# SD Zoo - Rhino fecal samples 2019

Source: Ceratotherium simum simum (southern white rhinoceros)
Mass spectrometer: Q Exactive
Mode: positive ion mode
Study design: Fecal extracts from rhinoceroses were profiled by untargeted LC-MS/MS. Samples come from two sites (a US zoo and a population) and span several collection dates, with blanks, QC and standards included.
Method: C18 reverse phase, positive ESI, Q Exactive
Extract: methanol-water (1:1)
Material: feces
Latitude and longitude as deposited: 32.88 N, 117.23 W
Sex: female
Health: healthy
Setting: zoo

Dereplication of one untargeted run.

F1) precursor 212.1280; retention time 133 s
mass: 83.0491 intensity: 11 ann: C5H7O+ (C6H11NO2 lost), mass: 84.9598 intensity: 20, mass: 101.0594 intensity: 17 ann: C5H9O2+ (C6H9NO lost), mass: 112.0756 intensity: 100 ann: C6H10NO+ (C5H8O2 lost), mass: 112.9630 intensity: 7, mass: 157.1448 intensity: 7, mass: 166.1224 intensity: 30 ann: C10H16NO+ (CH2O2 lost), mass: 194.1171 intensity: 49 ann: C11H16NO2+ (H2O lost), mass: 200.0971 intensity: 6, mass: 212.1282 intensity: 27 ann: C11H18NO3+ precursor
-> Ion formula C11H18NO3+; adduct and structure open. Estimated probability 1.00.

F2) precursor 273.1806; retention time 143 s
mass: 81.0447 intensity: 2 ann: C4H5N2+ (C9H20O4 lost), mass: 147.1167 intensity: 1 ann: C11H15+ (C2H10N2O4 lost), mass: 182.1529 intensity: 3 ann: C11H20NO+ (C2H5NO3 lost), mass: 184.1325 intensity: 2 ann: C10H18NO2+ (C3H7NO2 lost), mass: 191.1541 intensity: 2 ann: C12H19N2+ (CH6O4 lost), mass: 192.1392 intensity: 2 ann: C12H18NO+ (CH7NO3 lost), mass: 193.1211 intensity: 3, mass: 194.1176 intensity: 2 ann: C11H16NO2+ (C2H9NO2 lost), mass: 210.1485 intensity: 6 ann: C12H20NO2+ (CH5NO2 lost), mass: 211.1329 intensity: 4 ann: C12H19O3+ (CH6N2O lost), mass: 219.1492 intensity: 11 ann: C13H19N2O+ (3 H2O lost), mass: 237.1592 intensity: 5 ann: C13H21N2O2+ (2 H2O lost), mass: 255.1701 intensity: 16 ann: C13H23N2O3+ (H2O lost), mass: 273.1806 intensity: 100 ann: C13H25N2O4+ precursor
-> Likely formula C13H24N2O4 ([M+H]+, ion C13H25N2O4+). Estimated probability 0.88.

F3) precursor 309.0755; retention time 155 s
mass: 208.1327 intensity: 5, mass: 235.0742 intensity: 11, mass: 247.0747 intensity: 5 ann: C17H11O2+ (CH2O3 lost), mass: 253.0858 intensity: 11 ann: C16H13O3+ (C2O2 lost), mass: 263.0442 intensity: 7, mass: 263.0704 intensity: 100 ann: C17H11O3+ (CH2O2 lost), mass: 264.0757 intensity: 5, mass: 279.0646 intensity: 28 ann: C17H11O4+ (CH2O lost), mass: 280.0693 intensity: 5, mass: 281.0808 intensity: 50 ann: C17H13O4+ (CO lost), mass: 291.0650 intensity: 52 ann: C18H11O4+ (H2O lost), mass: 292.0703 intensity: 11, mass: 292.1015 intensity: 4, mass: 309.0757 intensity: 98 ann: C18H13O5+ precursor
-> Ion formula C18H13O5+; adduct and structure open. Estimated probability 1.00.

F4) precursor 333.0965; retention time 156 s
mass: 89.0317 intensity: 4, mass: 128.0705 intensity: 5, mass: 173.1283 intensity: 7, mass: 223.0753 intensity: 5 ann: C15H11O2+ (C2H6O5 lost), mass: 230.0365 intensity: 5, mass: 241.0855 intensity: 100 ann: C15H13O3+ (C2H4O4 lost), mass: 241.1084 intensity: 10, mass: 242.0884 intensity: 9, mass: 269.0805 intensity: 15 ann: C16H13O4+ (CH2O2 + H2O lost), mass: 287.0916 intensity: 59 ann: C16H15O5+ (CH2O2 lost), mass: 288.0954 intensity: 8
-> Likely formula C17H16O7 ([M+H]+, ion C17H17O7+). Estimated probability 0.96.

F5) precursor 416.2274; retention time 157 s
mass: 81.0699 intensity: 18 ann: C6H9+, mass: 84.0810 intensity: 22 ann: C5H10N+, mass: 92.0364 intensity: 8, mass: 102.0913 intensity: 14 ann: C5H12NO+, mass: 112.8530 intensity: 7, mass: 123.1167 intensity: 62 ann: C9H15+, mass: 145.0493 intensity: 26 ann: C6H9O4+, mass: 159.0650 intensity: 30 ann: C7H11O4+, mass: 202.1075 intensity: 100 ann: C9H16NO4+, mass: 214.9234 intensity: 8, mass: 216.1230 intensity: 84 ann: C10H18NO4+, mass: 290.1384 intensity: 24, mass: 291.1433 intensity: 8, mass: 416.2261 intensity: 50 ann: C20H34NO8+ precursor
-> Likely formula C20H33NO8 ([M+H]+, ion C20H34NO8+). Estimated probability 0.92.

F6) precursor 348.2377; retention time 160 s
mass: 81.0700 intensity: 4 ann: C6H9+, mass: 83.0490 intensity: 4 ann: C5H7O+, mass: 100.0759 intensity: 8 ann: C5H10NO+, mass: 101.0598 intensity: 10 ann: C5H9O2+, mass: 118.0863 intensity: 16 ann: C5H12NO2+, mass: 138.0912 intensity: 4 ann: C8H12NO+, mass: 174.1127 intensity: 11 ann: C8H16NO3+ (C9H18O3 lost), mass: 178.0643 intensity: 4, mass: 195.1365 intensity: 9, mass: 294.2052 intensity: 4 ann: C17H28NO3+ (3 H2O lost), mass: 312.2172 intensity: 12 ann: C17H30NO4+ (2 H2O lost), mass: 317.1125 intensity: 7, mass: 330.2276 intensity: 46 ann: C17H32NO5+ (H2O lost), mass: 348.2379 intensity: 100 ann: C17H34NO6+ precursor
-> Likely formula C17H33NO6 ([M+H]+, ion C17H34NO6+). Estimated probability 0.84.

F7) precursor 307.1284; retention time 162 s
mass: 53.9036 intensity: 2, mass: 129.1632 intensity: 2, mass: 168.0645 intensity: 4 ann: C8H10NO3+ (C7H9NO2 lost), mass: 178.0856 intensity: 6 ann: C10H12NO2+ (C5H7NO3 lost), mass: 202.0863 intensity: 4 ann: C12H12NO2+ (C3H7NO3 lost), mass: 219.1124 intensity: 3 ann: C12H15N2O2+ (C3H4O3 lost), mass: 230.0811 intensity: 4 ann: C13H12NO3+ (C2H7NO2 lost), mass: 247.1077 intensity: 11 ann: C13H15N2O3+ (C2H4O2 lost), mass: 265.1179 intensity: 17 ann: C13H17N2O4+ (C2H2O lost), mass: 289.1183 intensity: 15 ann: C15H17N2O4+ (H2O lost), mass: 307.1279 intensity: 100 ann: C15H19N2O5+ precursor
-> Likely formula C15H18N2O5 ([M+H]+, ion C15H19N2O5+). Estimated probability 0.88.

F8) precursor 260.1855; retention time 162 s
mass: 55.0548 intensity: 6 ann: C4H7+, mass: 64.9458 intensity: 6, mass: 69.0419 intensity: 6, mass: 100.0758 intensity: 11 ann: C5H10NO+ (C8H16O3 lost), mass: 101.0599 intensity: 15 ann: C5H9O2+ (C8H17NO2 lost), mass: 182.1540 intensity: 15 ann: C11H20NO+ (C2H6O3 lost), mass: 200.1643 intensity: 100 ann: C11H22NO2+ (C2H4O2 lost), mass: 215.0694 intensity: 11, mass: 219.0991 intensity: 14, mass: 260.1859 intensity: 76 ann: C13H26NO4+ precursor
-> Ion formula C13H26NO4+; adduct and structure open. Estimated probability 0.99.

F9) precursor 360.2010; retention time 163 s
mass: 55.0546 intensity: 3, mass: 86.0963 intensity: 5 ann: C5H12N+, mass: 100.0759 intensity: 4 ann: C5H10NO+, mass: 101.0598 intensity: 10 ann: C5H9O2+, mass: 126.0914 intensity: 7 ann: C7H12NO+, mass: 128.0704 intensity: 100 ann: C6H10NO2+, mass: 129.0735 intensity: 4, mass: 144.1014 intensity: 5 ann: C7H14NO2+, mass: 156.0654 intensity: 65 ann: C7H10NO3+, mass: 174.0760 intensity: 78 ann: C7H12NO4+ (C10H18O3 lost), mass: 175.0804 intensity: 4, mass: 201.1230 intensity: 5, mass: 314.1963 intensity: 6 ann: C16H28NO5+ (CH2O2 lost), mass: 360.2005 intensity: 30 ann: C17H30NO7+ precursor
-> Likely formula C17H29NO7 ([M+H]+, ion C17H30NO7+). Likely class: Carboxylic acids and derivatives. Estimated probability 0.90.

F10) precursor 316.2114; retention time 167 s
mass: 65.9742 intensity: 1, mass: 72.0811 intensity: 1, mass: 84.0808 intensity: 27 ann: C5H10N+, mass: 85.0837 intensity: 1, mass: 88.9324 intensity: 1, mass: 100.0755 intensity: 2, mass: 101.0594 intensity: 6 ann: C5H9O2+, mass: 112.0756 intensity: 41 ann: C6H10NO+, mass: 130.0862 intensity: 100 ann: C6H12NO2+ (C10H18O3 lost), mass: 131.0897 intensity: 3, mass: 316.2117 intensity: 18 ann: C16H30NO5+ precursor
-> Likely formula C16H29NO5 ([M+H]+, ion C16H30NO5+). Estimated probability 0.73.

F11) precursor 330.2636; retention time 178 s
mass: 69.9643 intensity: 7, mass: 70.0653 intensity: 11 ann: C4H8N+, mass: 149.0597 intensity: 13 ann: C9H9O2+ (C9H27NO2 lost), mass: 167.0297 intensity: 6, mass: 259.8433 intensity: 8, mass: 294.2424 intensity: 16 ann: C18H32NO2+ (2 H2O lost), mass: 312.2531 intensity: 12 ann: C18H34NO3+ (H2O lost), mass: 330.2639 intensity: 100 ann: C18H36NO4+ precursor
-> Likely formula C18H35NO4 ([M+H]+, ion C18H36NO4+). Estimated probability 0.82.

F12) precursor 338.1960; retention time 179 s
mass: 55.0549 intensity: 6 ann: C4H7+, mass: 83.0485 intensity: 7 ann: C5H7O+, mass: 101.0596 intensity: 13 ann: C5H9O2+, mass: 213.1410 intensity: 6, mass: 218.9218 intensity: 6, mass: 220.1327 intensity: 32 ann: C13H18NO2+ (C5H10O3 lost), mass: 238.1438 intensity: 15 ann: C13H20NO3+ (C5H8O2 lost), mass: 279.0679 intensity: 6, mass: 338.1961 intensity: 100 ann: C18H28NO5+ precursor
-> Ion formula C18H28NO5+; adduct and structure open. Estimated probability 0.99.
Chance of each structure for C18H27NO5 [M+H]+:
  Neosarranicine, CC=C(C)C(=O)OC1CCN2CCC(COC(=O)C(=CC)CO)C12 11%
  3,6-tigloyloxy-7-hydroxytropane, CC=C(C)C(=O)OC1CC2C(O)C(OC(=O)C(C)=CC)C(C1)N2C 6%
  something else 83%

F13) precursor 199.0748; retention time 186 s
mass: 55.0182 intensity: 3 ann: C3H3O+ (C10H8O lost), mass: 91.0539 intensity: 6 ann: C7H7+ (C6H4O2 lost), mass: 124.1121 intensity: 4, mass: 128.0614 intensity: 3, mass: 129.0691 intensity: 5 ann: C10H9+ (C3H2O2 lost), mass: 143.0852 intensity: 5 ann: C11H11+ (C2O2 lost), mass: 153.0699 intensity: 12 ann: C12H9+ (CH2O2 lost), mass: 157.0640 intensity: 13 ann: C11H9O+ (C2H2O lost), mass: 171.0800 intensity: 14 ann: C12H11O+ (CO lost), mass: 176.9811 intensity: 4, mass: 181.0645 intensity: 51 ann: C13H9O+ (H2O lost), mass: 182.0696 intensity: 6, mass: 185.0595 intensity: 5 ann: C12H9O2+ (CH2 lost), mass: 199.0751 intensity: 100 ann: C13H11O2+ precursor
-> Likely formula C13H10O2 ([M+H]+, ion C13H11O2+). Estimated probability 0.91.

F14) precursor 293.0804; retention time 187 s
mass: 97.9633 intensity: 5, mass: 141.8871 intensity: 5, mass: 206.8119 intensity: 5, mass: 217.8694 intensity: 6, mass: 219.0808 intensity: 7 ann: C16H11O+ (C2H2O3 lost), mass: 237.0910 intensity: 7 ann: C16H13O2+ (C2O2 lost), mass: 247.0751 intensity: 83 ann: C17H11O2+ (CH2O2 lost), mass: 248.0801 intensity: 8, mass: 265.0852 intensity: 39 ann: C17H13O3+ (CO lost), mass: 275.0707 intensity: 32 ann: C18H11O3+ (H2O lost), mass: 276.0760 intensity: 6, mass: 293.0808 intensity: 100 ann: C18H13O4+ precursor
-> Ion formula C18H13O4+; adduct and structure open. Estimated probability 1.00.

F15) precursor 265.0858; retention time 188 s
mass: 56.9653 intensity: 5, mass: 107.0489 intensity: 5 ann: C7H7O+ (C10H6O2 lost), mass: 203.2428 intensity: 5, mass: 237.0909 intensity: 14 ann: C16H13O2+ (CO lost), mass: 247.0750 intensity: 100 ann: C17H11O2+ (H2O lost), mass: 247.1317 intensity: 8, mass: 248.0790 intensity: 5, mass: 265.0825 intensity: 39
-> Ion formula C17H13O3+; adduct and structure open. Estimated probability 1.00.

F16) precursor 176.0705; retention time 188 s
mass: 56.9652 intensity: 9, mass: 91.0544 intensity: 5 ann: C7H7+ (C3H3NO2 lost), mass: 107.0854 intensity: 8, mass: 119.0855 intensity: 8, mass: 130.0650 intensity: 100 ann: C9H8N+ (CH2O2 lost), mass: 131.0855 intensity: 8, mass: 133.0224 intensity: 6, mass: 133.1010 intensity: 11, mass: 141.0201 intensity: 9, mass: 142.0281 intensity: 17, mass: 147.1167 intensity: 8, mass: 157.1010 intensity: 10, mass: 159.1172 intensity: 7, mass: 176.0705 intensity: 14 ann: C10H10NO2+ precursor
-> Likely formula C10H9NO2 ([M+H]+, ion C10H10NO2+). Likely class: Indoles and derivatives. Estimated probability 0.99.
Chance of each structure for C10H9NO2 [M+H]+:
  Indole-3-acetic acid, O=C(O)Cc1c[nH]c2ccccc12 38%
  1,2-dihydroquinoline-2-carboxylic acid, O=C(O)C1C=Cc2ccccc2N1 4%
  something else 58%

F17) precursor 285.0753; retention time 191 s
mass: 107.0491 intensity: 20 ann: C7H7O+ (C9H6O4 lost), mass: 145.0645 intensity: 7 ann: C10H9O+ (C6H4O4 lost), mass: 147.0442 intensity: 8 ann: C9H7O2+ (C7H6O3 lost), mass: 165.0699 intensity: 10 ann: C13H9+ (C3H4O5 lost), mass: 183.0803 intensity: 13 ann: C13H11O+ (C3H2O4 lost), mass: 193.0649 intensity: 17 ann: C14H9O+ (C2H4O4 lost), mass: 211.0748 intensity: 27 ann: C14H11O2+ (C2H2O3 lost), mass: 221.0962 intensity: 9, mass: 225.0916 intensity: 11, mass: 239.0693 intensity: 7 ann: C15H11O3+ (CH2O2 lost), mass: 239.1067 intensity: 10, mass: 267.0651 intensity: 75 ann: C16H11O4+ (H2O lost), mass: 267.1014 intensity: 31, mass: 285.0758 intensity: 100 ann: C16H13O5+ precursor
-> Ion formula C16H13O5+; adduct and structure open. Estimated probability 1.00.
Chance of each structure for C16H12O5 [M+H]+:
  brazilein, O=C1C=C2CC3(O)COc4cc(O)ccc4C3=C2C=C1O 15%
  something else 85%

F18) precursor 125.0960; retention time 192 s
mass: 55.0183 intensity: 15 ann: C3H3O+ (C5H10 lost), mass: 55.0547 intensity: 92 ann: C4H7+ (C4H6O lost), mass: 56.9652 intensity: 6, mass: 67.0545 intensity: 17 ann: C5H7+ (C3H6O lost), mass: 69.0337 intensity: 6 ann: C4H5O+ (C4H8 lost), mass: 69.0701 intensity: 25 ann: C5H9+ (C3H4O lost), mass: 79.0544 intensity: 25 ann: C6H7+ (C2H6O lost), mass: 81.0700 intensity: 43 ann: C6H9+ (C2H4O lost), mass: 83.0492 intensity: 11 ann: C5H7O+ (C3H6 lost), mass: 83.0855 intensity: 10 ann: C6H11+ (C2H2O lost), mass: 84.9597 intensity: 21, mass: 97.1011 intensity: 45 ann: C7H13+ (CO lost), mass: 107.0854 intensity: 20 ann: C8H11+ (H2O lost), mass: 125.0960 intensity: 100 ann: C8H13O+ precursor
-> Ion formula C8H13O+; adduct and structure open. Estimated probability 1.00.

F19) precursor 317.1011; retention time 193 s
mass: 120.0893 intensity: 8, mass: 176.0378 intensity: 6, mass: 197.0957 intensity: 7 ann: C14H13O+ (C3H4O5 lost), mass: 198.8486 intensity: 7, mass: 211.0752 intensity: 12 ann: C14H11O2+ (C3H6O4 lost), mass: 225.0907 intensity: 57 ann: C15H13O2+ (C2H4O4 lost), mass: 253.0857 intensity: 54 ann: C16H13O3+ (CH2O2 + H2O lost), mass: 257.0806 intensity: 37 ann: C15H13O4+ (C2H4O2 lost), mass: 271.0965 intensity: 100 ann: C16H15O4+ (CH2O2 lost), mass: 299.0902 intensity: 23
-> Likely formula C17H16O6 ([M+H]+, ion C17H17O6+). Estimated probability 0.96.
Chance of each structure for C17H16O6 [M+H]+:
  O=C(O)Cc1cc(Cc2ccc(O)c(CC(=O)O)c2)ccc1O 10%
  CC1(C)OC(CC(=O)O)CC2=C1C(=O)c1c(O)cccc1C2=O 6%
  something else 84%

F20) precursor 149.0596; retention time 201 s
mass: 91.0541 intensity: 5 ann: C7H7+ (C2H2O2 lost), mass: 93.0697 intensity: 11 ann: C7H9+ (C2O2 lost), mass: 103.0541 intensity: 12 ann: C8H7+ (CH2O2 lost), mass: 105.0334 intensity: 51 ann: C7H5O+ (C2H4O lost), mass: 105.0701 intensity: 5 ann: C8H9+ (CO2 lost), mass: 107.0490 intensity: 5 ann: C7H7O+ (C2H2O lost), mass: 107.0855 intensity: 9, mass: 107.9500 intensity: 5, mass: 121.0283 intensity: 5 ann: C7H5O2+ (C2H4 lost), mass: 121.1012 intensity: 7, mass: 122.0192 intensity: 10, mass: 130.0289 intensity: 6, mass: 131.0492 intensity: 19 ann: C9H7O+ (H2O lost), mass: 149.0597 intensity: 100 ann: C9H9O2+ precursor
-> Ion formula C9H9O2+; adduct and structure open. Estimated probability 1.00.
Chance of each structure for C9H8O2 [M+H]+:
  6,8a-dihydrochromen-4-one, O=C1C=COC2C=CCC=C12 7%
  Sistopyrone, C=C=CCc1ccoc(=O)c1 6%
  something else 87%
